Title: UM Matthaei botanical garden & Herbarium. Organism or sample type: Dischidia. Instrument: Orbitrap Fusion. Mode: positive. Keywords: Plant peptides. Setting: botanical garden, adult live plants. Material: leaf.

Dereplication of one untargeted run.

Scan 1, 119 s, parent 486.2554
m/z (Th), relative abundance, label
67.055, 23, 
69.034, 129, C4H5O+
69.071, 14, 
85.029, 55, C4H5O2+
95.050, 129, C6H7O+
97.029, 10, 
97.065, 406, C6H9O+
113.060, 999, C6H9O2+
115.076, 55, C6H11O2+
127.039, 33, 
145.049, 72, C6H9O4+
145.086, 75, C7H13O3+
162.112, 11, 
163.060, 16, 
167.070, 10, 
189.076, 11, 
209.081, 12, 
225.113, 42, C12H17O4+
239.091, 32, 
257.102, 27, 
275.113, 87, 
C20H40NO12+; most likely C20H36O12 as [M+NH4]+. No structure assigned. Likely class: Organooxygen compounds.
Ranked candidates for C20H36O12 [M+NH4]+: COC1CC(O)OC(C)C1OC1CC(OC)C(OC2OC(CO)C(O)C(O)C2O)C(C)O1 (in silico), p=0.19 | other, p=0.81

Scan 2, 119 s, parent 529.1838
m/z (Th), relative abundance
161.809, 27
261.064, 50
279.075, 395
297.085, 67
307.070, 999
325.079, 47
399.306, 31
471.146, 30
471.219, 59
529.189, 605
No confident match or formula.

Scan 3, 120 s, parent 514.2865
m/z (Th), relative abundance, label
67.055, 18, 
69.034, 126, C4H5O+
69.037, 16, 
79.055, 15, 
85.029, 44, C4H5O2+
95.049, 105, C6H7O+
97.065, 375, C6H9O+
113.060, 999, C6H9O2+
115.076, 42, C6H11O2+
127.039, 13, 
145.050, 69, C6H9O4+
145.086, 64, C7H13O3+
167.070, 16, 
189.076, 21, 
190.144, 72, C9H20NO3+
209.083, 16, 
225.112, 27, 
239.091, 20, 
257.102, 43, C12H17O6+
275.113, 103, C12H19O7+
352.198, 26, 
514.283, 13, precursor
C22H44NO12+; most likely C22H40O12 as [M+NH4]+. No structure assigned. Likely class: Organooxygen compounds.

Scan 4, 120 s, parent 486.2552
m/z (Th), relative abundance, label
67.055, 17, 
69.034, 110, C4H5O+
71.050, 10, 
79.055, 16, 
85.029, 60, C4H5O2+
85.065, 12, 
95.050, 128, C6H7O+
97.029, 17, 
97.065, 391, C6H9O+
113.060, 999, C6H9O2+
115.076, 39, 
127.039, 34, 
145.050, 72, C6H9O4+
145.086, 101, C7H13O3+
163.060, 12, 
189.076, 10, 
207.101, 11, 
209.082, 15, 
225.112, 49, C12H17O4+
239.091, 23, 
257.102, 34, 
275.113, 74, 
C20H40NO12+; most likely C20H36O12 as [M+NH4]+. No structure assigned. Likely class: Organooxygen compounds.
Ranked candidates for C20H36O12 [M+NH4]+: COC1CC(O)OC(C)C1OC1CC(OC)C(OC2OC(CO)C(O)C(O)C2O)C(C)O1 (in silico), p=0.19 | other, p=0.81

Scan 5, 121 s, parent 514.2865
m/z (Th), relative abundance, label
69.034, 142, C4H5O+
82.892, 24, 
85.029, 39, 
95.050, 127, C6H7O+
97.065, 367, C6H9O+
113.060, 999, C6H9O2+
115.076, 37, 
145.050, 73, C6H9O4+
145.086, 82, C7H13O3+
189.077, 31, 
190.144, 68, C9H20NO3+
199.134, 22, 
225.113, 33, 
239.092, 33, 
243.868, 24, 
257.101, 41, C12H17O6+
275.112, 106, C12H19O7+
352.197, 36, 
385.076, 26, 
426.062, 22, 
452.161, 24, 
474.020, 25, 
C22H44NO12+; most likely C22H40O12 as [M+NH4]+. No structure assigned. Likely class: Organooxygen compounds.

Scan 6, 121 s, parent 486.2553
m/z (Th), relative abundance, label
67.055, 13, 
69.034, 110, C4H5O+
71.050, 16, 
79.055, 12, 
85.029, 56, C4H5O2+
85.065, 12, 
95.050, 116, C6H7O+
97.029, 12, 
97.065, 368, C6H9O+
101.060, 10, 
113.060, 999, C6H9O2+
115.076, 41, C6H11O2+
127.039, 29, 
128.014, 12, 
145.049, 64, C6H9O4+
145.086, 77, C7H13O3+
147.080, 13, 
209.079, 17, 
225.113, 53, C12H17O4+
239.092, 21, 
257.102, 21, 
275.112, 111, 
C20H40NO12+; most likely C20H36O12 as [M+NH4]+. No structure assigned. Likely class: Organooxygen compounds.
Ranked candidates for C20H36O12 [M+NH4]+: COC1CC(O)OC(C)C1OC1CC(OC)C(OC2OC(CO)C(O)C(O)C2O)C(C)O1 (in silico), p=0.19 | other, p=0.81

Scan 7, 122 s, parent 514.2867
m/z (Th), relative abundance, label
67.055, 20, 
69.034, 143, C4H5O+
79.023, 14, 
85.029, 43, C4H5O2+
95.050, 122, C6H7O+
97.065, 326, C6H9O+
113.060, 999, C6H9O2+
115.076, 33, 
127.040, 18, 
145.050, 58, C6H9O4+
145.086, 73, C7H13O3+
179.071, 16, 
190.144, 57, C9H20NO3+
198.242, 18, 
225.112, 55, C12H17O4+
239.091, 22, 
257.103, 21, 
275.113, 93, C12H19O7+
352.195, 46, C15H30NO8+
369.817, 21, 
C22H44NO12+; most likely C22H40O12 as [M+NH4]+. No structure assigned. Likely class: Organooxygen compounds.

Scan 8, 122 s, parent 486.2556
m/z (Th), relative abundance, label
67.055, 20, 
69.034, 107, C4H5O+
79.055, 19, 
85.029, 53, C4H5O2+
95.050, 108, C6H7O+
97.029, 19, 
97.065, 350, C6H9O+
113.060, 999, C6H9O2+
115.076, 49, C6H11O2+
127.039, 12, 
127.112, 18, 
145.049, 75, C6H9O4+
145.086, 93, C7H13O3+
163.060, 15, 
225.112, 58, C12H17O4+
235.912, 13, 
239.091, 29, 
257.101, 13, 
275.113, 78, 
276.939, 13, 
349.963, 16, 
454.905, 13, 
C20H40NO12+; most likely C20H36O12 as [M+NH4]+. No structure assigned. Likely class: Organooxygen compounds.
Ranked candidates for C20H36O12 [M+NH4]+: COC1CC(O)OC(C)C1OC1CC(OC)C(OC2OC(CO)C(O)C(O)C2O)C(C)O1 (in silico), p=0.19 | other, p=0.81

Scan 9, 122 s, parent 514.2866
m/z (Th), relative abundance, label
60.029, 17, 
69.031, 20, 
69.034, 142, C4H5O+
85.029, 38, 
85.065, 19, 
95.050, 102, C6H7O+
97.065, 345, C6H9O+
113.060, 999, C6H9O2+
115.076, 54, C6H11O2+
116.900, 20, 
143.095, 26, 
145.050, 58, C6H9O4+
145.086, 88, C7H13O3+
189.076, 35, 
190.143, 77, C9H20NO3+
225.112, 44, C12H17O4+
225.785, 23, 
257.100, 23, 
274.308, 22, 
275.111, 88, 
352.194, 49, 
C22H44NO12+; most likely C22H40O12 as [M+NH4]+. No structure assigned. Likely class: Organooxygen compounds.

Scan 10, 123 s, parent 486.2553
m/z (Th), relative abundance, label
67.055, 23, 
69.034, 134, C4H5O+
85.029, 56, C4H5O2+
95.050, 143, C6H7O+
95.055, 23, 
97.065, 362, C6H9O+
109.102, 17, 
113.060, 999, C6H9O2+
115.076, 46, C6H11O2+
127.039, 36, 
130.087, 24, 
145.050, 74, C6H9O4+
145.086, 118, C7H13O3+
189.076, 24, 
225.112, 73, C12H17O4+
239.091, 28, 
239.132, 20, 
248.145, 17, 
259.932, 16, 
275.112, 94, 
C20H40NO12+; most likely C20H36O12 as [M+NH4]+. No structure assigned. Likely class: Organooxygen compounds.
Ranked candidates for C20H36O12 [M+NH4]+: COC1CC(O)OC(C)C1OC1CC(OC)C(OC2OC(CO)C(O)C(O)C2O)C(C)O1 (in silico), p=0.19 | other, p=0.81

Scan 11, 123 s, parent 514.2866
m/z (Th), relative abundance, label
51.917, 23, 
69.034, 150, C4H5O+
69.058, 23, 
85.029, 30, 
95.050, 142, C6H7O+
95.055, 25, 
97.065, 378, C6H9O+
113.060, 999, C6H9O2+
115.075, 41, C6H11O2+
127.039, 31, 
145.049, 54, C6H9O4+
145.086, 92, C7H13O3+
182.904, 38, 
190.144, 82, C9H20NO3+
239.091, 46, C12H15O5+
275.112, 124, C12H19O7+
284.279, 28, 
C22H44NO12+; most likely C22H40O12 as [M+NH4]+. No structure assigned. Likely class: Organooxygen compounds.

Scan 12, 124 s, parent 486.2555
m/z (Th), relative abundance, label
65.916, 17, 
69.034, 132, C4H5O+
71.050, 19, 
75.071, 15, 
85.029, 50, C4H5O2+
95.050, 94, C6H7O+
97.029, 28, 
97.065, 366, C6H9O+
109.102, 33, 
113.060, 999, C6H9O2+
115.076, 71, C6H11O2+
127.112, 25, 
145.049, 49, C6H9O4+
145.086, 137, C7H13O3+
154.125, 17, 
167.071, 18, 
181.085, 20, 
225.111, 95, 
239.090, 45, 
257.101, 31, 
275.112, 101, 
443.872, 21, 
C20H40NO12+; most likely C20H36O12 as [M+NH4]+. No structure assigned. Likely class: Organooxygen compounds.
Ranked candidates for C20H36O12 [M+NH4]+: COC1CC(O)OC(C)C1OC1CC(OC)C(OC2OC(CO)C(O)C(O)C2O)C(C)O1 (in silico), p=0.19 | other, p=0.81

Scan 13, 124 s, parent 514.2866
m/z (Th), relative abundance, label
63.095, 23, 
67.055, 30, 
69.034, 127, C4H5O+
69.042, 25, 
85.029, 38, 
85.065, 26, 
95.050, 113, C6H7O+
97.065, 339, C6H9O+
113.060, 999, C6H9O2+
115.075, 38, 
145.050, 44, C6H9O4+
145.086, 92, C7H13O3+
190.144, 53, C9H20NO3+
225.113, 45, C12H17O4+
241.917, 28, 
275.112, 94, C12H19O7+
352.196, 27, 
430.417, 26, 
C22H44NO12+; most likely C22H40O12 as [M+NH4]+. No structure assigned. Likely class: Organooxygen compounds.

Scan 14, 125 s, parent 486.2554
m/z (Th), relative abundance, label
61.975, 46, 
69.034, 133, C4H5O+
85.029, 69, C4H5O2+
95.050, 126, C6H7O+
97.065, 379, C6H9O+
109.102, 87, C8H13+
113.060, 999, C6H9O2+
145.049, 72, C6H9O4+
145.086, 158, C7H13O3+
147.928, 57, 
225.112, 122, C12H17O4+
275.113, 123, 
C20H40NO12+; most likely C20H36O12 as [M+NH4]+. No structure assigned. Likely class: Organooxygen compounds.
Ranked candidates for C20H36O12 [M+NH4]+: COC1CC(O)OC(C)C1OC1CC(OC)C(OC2OC(CO)C(O)C(O)C2O)C(C)O1 (in silico), p=0.19 | other, p=0.81

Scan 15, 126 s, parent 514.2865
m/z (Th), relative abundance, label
69.034, 98, C4H5O+
95.050, 172, C6H7O+
97.065, 400, C6H9O+
113.060, 999, C6H9O2+
115.076, 72, C6H11O2+
130.052, 51, 
145.050, 104, C6H9O4+
160.109, 51, 
161.862, 62, 
190.144, 63, C9H20NO3+
267.953, 61, 
275.112, 118, C12H19O7+
327.930, 61, 
348.774, 60, 
429.212, 126, C21H33O9+ (loss of CH11NO3)
459.651, 54, 
C22H44NO12+; most likely C22H40O12 as [M+NH4]+. No structure assigned. Likely class: Organooxygen compounds.

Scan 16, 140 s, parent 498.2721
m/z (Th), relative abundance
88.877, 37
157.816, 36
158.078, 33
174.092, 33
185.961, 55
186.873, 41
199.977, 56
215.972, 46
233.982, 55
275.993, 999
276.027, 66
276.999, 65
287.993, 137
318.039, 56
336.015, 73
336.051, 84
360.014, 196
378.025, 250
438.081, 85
Unassigned.

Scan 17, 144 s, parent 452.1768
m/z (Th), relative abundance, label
57.034, 158, C3H5O+
61.029, 92, C2H5O2+
69.034, 102, C4H5O+
73.029, 711, C3H5O2+
85.029, 351, C4H5O2+
97.029, 473, C5H5O2+
97.035, 65, 
109.029, 192, C6H5O2+
115.039, 612, C5H7O3+
127.039, 149, C6H7O3+
133.050, 182, C5H9O4+
141.055, 999, C7H9O3+
142.871, 36, 
144.066, 72, 
145.049, 232, C6H9O4+
150.139, 42, 
163.060, 70, C6H11O5+
165.055, 66, C9H9O3+
180.087, 58, C6H14NO5+
207.065, 86, C11H11O4+
237.076, 103, C12H13O5+
241.070, 42, C11H13O6+
C18H30NO12+; most likely C18H26O12 as [M+NH4]+. No structure assigned. Likely class: Organooxygen compounds.
Ranked candidates for C18H26O12 [M+NH4]+: COc1cc(OC2OC(COC3OCC(O)C(O)C3O)C(O)C(O)C2O)ccc1O, p=0.30 | Capparoside a, COc1cc(O)ccc1OC1OC(COC2OCC(O)C(O)C2O)C(O)C(O)C1O, p=0.11 | other, p=0.59

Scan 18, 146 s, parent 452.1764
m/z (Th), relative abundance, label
57.034, 161, C3H5O+
61.029, 46, C2H5O2+
69.034, 102, C4H5O+
73.029, 551, C3H5O2+
85.029, 311, C4H5O2+
97.029, 346, C5H5O2+
109.029, 192, C6H5O2+
115.039, 527, C5H7O3+
127.039, 147, C6H7O3+
133.050, 130, C5H9O4+
141.055, 999, C7H9O3+
144.066, 53, 
145.050, 225, C6H9O4+
162.076, 60, C6H12NO4+
163.060, 51, C6H11O5+
177.055, 50, C10H9O3+
207.065, 61, C11H11O4+
219.065, 51, C12H11O4+
223.062, 50, 
237.076, 67, C12H13O5+
267.087, 60, 
393.108, 39, 
C18H30NO12+; most likely C18H26O12 as [M+NH4]+. No structure assigned. Likely class: Organooxygen compounds.
Ranked candidates for C18H26O12 [M+NH4]+: COc1cc(OC2OC(COC3OCC(O)C(O)C3O)C(O)C(O)C2O)ccc1O, p=0.30 | Capparoside a, COc1cc(O)ccc1OC1OC(COC2OCC(O)C(O)C2O)C(O)C(O)C1O, p=0.11 | other, p=0.59

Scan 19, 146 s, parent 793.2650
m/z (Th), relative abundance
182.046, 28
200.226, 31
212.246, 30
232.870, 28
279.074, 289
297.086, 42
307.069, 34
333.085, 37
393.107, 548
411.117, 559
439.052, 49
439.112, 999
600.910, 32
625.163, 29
Unassigned.

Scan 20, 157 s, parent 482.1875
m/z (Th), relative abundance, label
55.019, 28, 
57.034, 61, C3H5O+
60.989, 20, 
61.029, 27, 
69.034, 40, 
73.029, 219, C3H5O2+
85.029, 107, C4H5O2+
97.029, 140, C5H5O2+
115.039, 231, C5H7O3+
127.039, 49, C6H7O3+
133.050, 45, C5H9O4+
139.039, 133, C7H7O3+
144.065, 53, 
145.049, 72, C6H9O4+
171.065, 999, C8H11O4+
195.065, 48, C10H11O4+
207.066, 26, 
213.074, 35, 
237.077, 30, 
241.069, 26, 
249.076, 42, C13H13O5+
267.086, 83, 
C19H32NO13+; most likely C19H28O13 as [M+NH4]+. No structure assigned. Likely class: Organooxygen compounds.
Ranked candidates for C19H28O13 [M+NH4]+: COc1cc(OC2OC(COC3OCC(O)C(O)C3O)C(O)C(O)C2O)cc(OC)c1O (in silico), p=0.15 | COc1cc(O)cc(OC)c1OC1OC(COC2OCC(O)C(O)C2O)C(O)C(O)C1O, p=0.08 | other, p=0.77
